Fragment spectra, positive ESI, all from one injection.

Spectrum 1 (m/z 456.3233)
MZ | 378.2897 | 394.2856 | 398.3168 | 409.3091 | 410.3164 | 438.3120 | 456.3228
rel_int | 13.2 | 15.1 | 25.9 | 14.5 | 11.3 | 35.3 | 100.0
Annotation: Ion formula C27H42N3O3+; adduct and structure open. Estimated probability 0.96. RT 5.1 min.
Structure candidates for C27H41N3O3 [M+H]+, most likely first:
CC(=O)Nc1cnn(CC(=O)C2CCC3C4CCC5CC(C)(O)CCC5(C)C4CCC23C)c1 (0.25)
something else (0.75)

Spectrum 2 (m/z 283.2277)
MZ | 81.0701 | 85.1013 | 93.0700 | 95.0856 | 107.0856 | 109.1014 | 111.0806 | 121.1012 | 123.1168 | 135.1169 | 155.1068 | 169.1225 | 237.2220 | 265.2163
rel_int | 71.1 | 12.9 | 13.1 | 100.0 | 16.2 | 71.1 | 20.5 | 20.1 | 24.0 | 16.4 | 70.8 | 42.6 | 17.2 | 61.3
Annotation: Ion formula C17H31O3+; adduct and structure open. Estimated probability 0.99. RT 5.1 min.

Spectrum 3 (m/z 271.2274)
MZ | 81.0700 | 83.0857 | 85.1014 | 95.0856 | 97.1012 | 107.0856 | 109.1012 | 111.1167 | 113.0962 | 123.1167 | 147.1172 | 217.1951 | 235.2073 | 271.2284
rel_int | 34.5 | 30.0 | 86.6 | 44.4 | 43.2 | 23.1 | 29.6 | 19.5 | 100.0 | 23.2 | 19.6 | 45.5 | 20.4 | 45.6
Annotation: C16H31O3+; most likely C16H30O3 as [M+H]+. No structure assigned. Estimated probability 0.94. RT 5.1 min.
Structure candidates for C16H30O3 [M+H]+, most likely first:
10-keto palmitic acid, CCCCCCC(=O)CCCCCCCCC(=O)O (0.27)
something else (0.73)

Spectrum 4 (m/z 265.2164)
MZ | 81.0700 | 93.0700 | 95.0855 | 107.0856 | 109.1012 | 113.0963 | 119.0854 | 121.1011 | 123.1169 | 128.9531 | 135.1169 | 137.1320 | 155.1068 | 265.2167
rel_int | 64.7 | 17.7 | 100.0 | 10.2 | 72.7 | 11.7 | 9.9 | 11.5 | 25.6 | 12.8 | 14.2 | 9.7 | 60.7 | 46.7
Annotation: Ion formula C17H29O2+; adduct and structure open. Class: Fatty Acyls. Estimated probability 1.00. Possibly an in-source product of scan 2. RT 5.1 min.

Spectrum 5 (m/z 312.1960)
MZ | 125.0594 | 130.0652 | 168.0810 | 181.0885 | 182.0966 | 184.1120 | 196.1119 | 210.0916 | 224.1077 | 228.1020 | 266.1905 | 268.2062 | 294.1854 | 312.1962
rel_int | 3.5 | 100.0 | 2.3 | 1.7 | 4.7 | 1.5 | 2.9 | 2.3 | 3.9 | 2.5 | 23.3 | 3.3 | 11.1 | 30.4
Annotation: Ion formula C20H26NO2+; adduct and structure open. Class: Indoles and derivatives. Estimated probability 0.99. RT 5.3 min.

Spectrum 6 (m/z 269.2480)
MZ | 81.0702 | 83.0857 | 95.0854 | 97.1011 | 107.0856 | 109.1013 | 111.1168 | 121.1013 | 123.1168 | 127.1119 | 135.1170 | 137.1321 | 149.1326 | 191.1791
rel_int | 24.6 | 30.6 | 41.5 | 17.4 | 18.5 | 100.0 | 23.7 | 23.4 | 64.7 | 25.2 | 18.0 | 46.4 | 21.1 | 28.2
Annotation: C17H33O2+; most likely C17H32O2 as [M+H]+. No structure assigned. Estimated probability 0.83. RT 5.3 min.

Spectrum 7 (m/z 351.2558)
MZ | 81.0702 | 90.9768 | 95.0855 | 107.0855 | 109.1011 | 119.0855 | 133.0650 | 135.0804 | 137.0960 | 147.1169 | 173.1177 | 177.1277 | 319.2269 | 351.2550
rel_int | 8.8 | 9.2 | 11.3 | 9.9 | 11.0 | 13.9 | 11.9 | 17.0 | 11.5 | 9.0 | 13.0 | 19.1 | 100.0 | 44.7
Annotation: Ion formula C21H35O4+; adduct and structure open. Estimated probability 1.00. RT 5.4 min.

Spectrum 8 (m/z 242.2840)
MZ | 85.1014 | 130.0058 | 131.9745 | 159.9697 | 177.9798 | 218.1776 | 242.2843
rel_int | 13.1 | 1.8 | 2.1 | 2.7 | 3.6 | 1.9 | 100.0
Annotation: Ion formula C16H36N+; adduct and structure open. Estimated probability 1.00. RT 5.5 min.

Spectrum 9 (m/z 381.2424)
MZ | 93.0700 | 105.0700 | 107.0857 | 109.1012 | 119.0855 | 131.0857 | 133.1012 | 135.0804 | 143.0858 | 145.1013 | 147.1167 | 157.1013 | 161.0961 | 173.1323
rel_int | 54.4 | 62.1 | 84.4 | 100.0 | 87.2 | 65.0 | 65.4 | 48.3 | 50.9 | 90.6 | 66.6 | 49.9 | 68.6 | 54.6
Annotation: Ion formula C25H33O3+; adduct and structure open. Estimated probability 0.99. RT 5.5 min.

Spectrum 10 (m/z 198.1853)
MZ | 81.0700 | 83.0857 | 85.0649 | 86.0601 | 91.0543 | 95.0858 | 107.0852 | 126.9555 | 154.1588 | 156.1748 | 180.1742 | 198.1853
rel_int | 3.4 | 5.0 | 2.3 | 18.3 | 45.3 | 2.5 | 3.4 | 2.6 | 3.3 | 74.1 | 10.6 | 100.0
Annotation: Ion formula C12H24NO+; adduct and structure open. Estimated probability 0.98. RT 5.5 min.
Structure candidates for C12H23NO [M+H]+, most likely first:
N-[(E)-dec-1-enyl]acetamide, CCCCCCCCC=CNC(C)=O (0.20)
something else (0.80)

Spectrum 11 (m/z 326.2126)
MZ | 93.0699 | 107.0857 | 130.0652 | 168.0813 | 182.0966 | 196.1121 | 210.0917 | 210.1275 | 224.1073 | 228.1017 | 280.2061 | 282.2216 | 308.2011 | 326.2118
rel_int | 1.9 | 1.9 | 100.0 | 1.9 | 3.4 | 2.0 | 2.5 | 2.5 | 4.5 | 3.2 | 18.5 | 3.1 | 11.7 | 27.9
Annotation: C21H28NO2+; most likely C21H27NO2 as [M+H]+. No structure assigned. Class: Indoles and derivatives. Estimated probability 0.86. RT 5.5 min.

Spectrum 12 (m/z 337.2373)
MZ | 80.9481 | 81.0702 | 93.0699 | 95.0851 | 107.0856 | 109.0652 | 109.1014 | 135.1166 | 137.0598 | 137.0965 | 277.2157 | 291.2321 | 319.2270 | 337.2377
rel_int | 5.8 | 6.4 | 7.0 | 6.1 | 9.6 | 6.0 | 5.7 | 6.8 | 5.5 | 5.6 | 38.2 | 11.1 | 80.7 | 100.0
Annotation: Ion formula C20H33O4+; adduct and structure open. Estimated probability 1.00. RT 5.6 min.

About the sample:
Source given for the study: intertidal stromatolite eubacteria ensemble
Acquired on: Q Exactive
Preparation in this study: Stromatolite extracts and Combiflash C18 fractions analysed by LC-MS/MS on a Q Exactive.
Setting: intertidal pool
Title: South African Stromatolites 03/18 Scoenmakerskop
Repository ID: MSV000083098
